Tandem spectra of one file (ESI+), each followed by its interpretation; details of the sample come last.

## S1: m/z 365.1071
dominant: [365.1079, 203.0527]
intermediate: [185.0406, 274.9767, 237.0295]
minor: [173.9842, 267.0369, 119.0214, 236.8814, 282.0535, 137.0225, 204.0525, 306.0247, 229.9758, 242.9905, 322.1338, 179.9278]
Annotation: Ion formula C12H22NaO11+; adduct and structure open. Retention time: 18 s.
Peaks:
  137.0225 C7H5O3+
  185.0406 C6H10NaO5+
  203.0527 C6H12NaO6+
  365.1079 C12H22NaO11+ precursor

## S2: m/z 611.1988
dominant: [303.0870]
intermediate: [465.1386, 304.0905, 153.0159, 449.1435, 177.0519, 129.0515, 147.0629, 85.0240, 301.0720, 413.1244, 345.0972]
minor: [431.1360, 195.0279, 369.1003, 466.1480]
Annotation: Tentative: Hesperidin (C28H34O15, [M+H]+), COc1ccc(C2CC(=O)c3c(O)cc(OC4OC(COC5OC(C)C(O)C(O)C5O)C(O)C(O)C4O)cc3O2)cc1O, or a close isomer. Ambiguous: 7-[(2-O-alpha-L-Rhamnopyranosyl-beta-D-glucopyranosyl)oxy]-4',5-dihydroxy-3'-methoxyflavanone (COc1cc(C2CC(=O)c3c(O)cc(OC4OC(CO)C(O)C(O)C4OC4OC(C)C(O)C(O)C4O)cc3O2)ccc1O) fits too. Retention time: 166 s.
Peaks:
  195.0279 C9H7O5+
  303.0870 C16H15O6+
  345.0972 C18H17O7+
  369.1003 C13H21O12+
  449.1435 C22H25O10+
  465.1386 C22H25O11+

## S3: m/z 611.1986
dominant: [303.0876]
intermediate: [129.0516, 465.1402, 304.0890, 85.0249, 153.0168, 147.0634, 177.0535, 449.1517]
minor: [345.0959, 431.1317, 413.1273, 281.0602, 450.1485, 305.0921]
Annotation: Formula C28H34O15, ion [M+H]+. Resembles Hesperidin (COc1ccc(C2CC(=O)c3c(O)cc(OC4OC(COC5OC(C)C(O)C(O)C5O)C(O)C(O)C4O)cc3O2)cc1O) but not peak for peak; possibly an isomer. Alternative with the same formula: Neohesperidin (COc1ccc(C2CC(=O)c3c(O)cc(OC4OC(CO)C(O)C(O)C4OC4OC(C)C(O)C(O)C4O)cc3O2)cc1O). Retention time: 167 s.
Peaks:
  147.0634 C6H11O4+
  153.0168 C7H5O4+
  177.0535 C10H9O3+
  303.0876 C16H15O6+
  345.0959 C18H17O7+
  413.1273 C15H25O13+
  431.1317 C22H23O9+
  465.1402 C22H25O11+

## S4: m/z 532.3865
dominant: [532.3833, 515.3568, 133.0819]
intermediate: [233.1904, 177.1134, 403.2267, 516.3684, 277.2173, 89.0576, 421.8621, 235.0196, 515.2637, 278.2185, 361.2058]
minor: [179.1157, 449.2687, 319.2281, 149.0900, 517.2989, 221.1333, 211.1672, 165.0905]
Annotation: Ion formula C28H54NO8+; adduct and structure open. Retention time: 439 s.
Peaks:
  211.1672 C13H23O2+
  221.1333 C17H17+
  277.2173 C18H29O2+
  515.3568 C28H51O8+
  532.3833 C28H54NO8+ precursor

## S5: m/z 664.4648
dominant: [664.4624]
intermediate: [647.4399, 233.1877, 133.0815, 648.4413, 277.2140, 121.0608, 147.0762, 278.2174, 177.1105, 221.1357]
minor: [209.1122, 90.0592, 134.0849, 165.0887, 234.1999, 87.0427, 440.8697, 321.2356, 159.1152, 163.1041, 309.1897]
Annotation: Ion formula C34H66NO11+; adduct and structure open. Another ion of the same compound would help confirm this. Retention time: 449 s.
Peaks:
  87.0427 C4H7O2+
  159.1152 C12H15+
  221.1357 C10H21O5+
  277.2140 C18H29O2+
  309.1897 C14H29O7+
  647.4399 C34H63O11+
  664.4624 C34H66NO11+ precursor

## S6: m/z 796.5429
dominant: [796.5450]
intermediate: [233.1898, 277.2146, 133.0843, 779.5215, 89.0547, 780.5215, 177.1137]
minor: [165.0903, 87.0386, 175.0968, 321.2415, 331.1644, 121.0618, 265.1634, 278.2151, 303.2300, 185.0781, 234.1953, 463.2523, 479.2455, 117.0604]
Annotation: Ion formula C40H78NO14+; adduct and structure open. Retention time: 459 s.
Peaks:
  175.0968 C8H15O4+
  265.1634 C12H25O6+
  277.2146 C18H29O2+
  303.2300 C20H31O2+
  321.2415 C20H33O3+
  463.2523 C22H39O10+
  479.2455 C22H39O11+
  796.5450 C40H78NO14+ precursor

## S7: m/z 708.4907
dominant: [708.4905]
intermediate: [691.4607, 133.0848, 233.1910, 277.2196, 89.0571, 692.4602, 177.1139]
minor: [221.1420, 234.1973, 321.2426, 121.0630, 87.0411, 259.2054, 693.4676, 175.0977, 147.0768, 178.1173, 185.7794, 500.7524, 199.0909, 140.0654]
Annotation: Ion formula C36H70NO12+; adduct and structure open. Retention time: 485 s.
Peaks:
  259.2054 C18H27O+
  321.2426 C20H33O3+
  691.4607 C36H67O12+
  692.4602 C35H66NO12+
  708.4905 C36H70NO12+ precursor

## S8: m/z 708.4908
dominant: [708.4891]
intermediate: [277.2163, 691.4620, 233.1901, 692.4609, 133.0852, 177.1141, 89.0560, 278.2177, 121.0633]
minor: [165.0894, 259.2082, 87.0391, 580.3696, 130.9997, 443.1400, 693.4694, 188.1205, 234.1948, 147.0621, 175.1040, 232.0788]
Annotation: Ion formula C36H70NO12+; adduct and structure open. Retention time: 488 s.
Peaks:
  232.0788 C9H14NO6+
  277.2163 C18H29O2+
  580.3696 C28H54NO11+
  691.4620 C36H67O12+
  692.4609 C35H66NO12+
  708.4891 C36H70NO12+ precursor

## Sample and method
Instrument: maXis 4G
Run type: blank
Data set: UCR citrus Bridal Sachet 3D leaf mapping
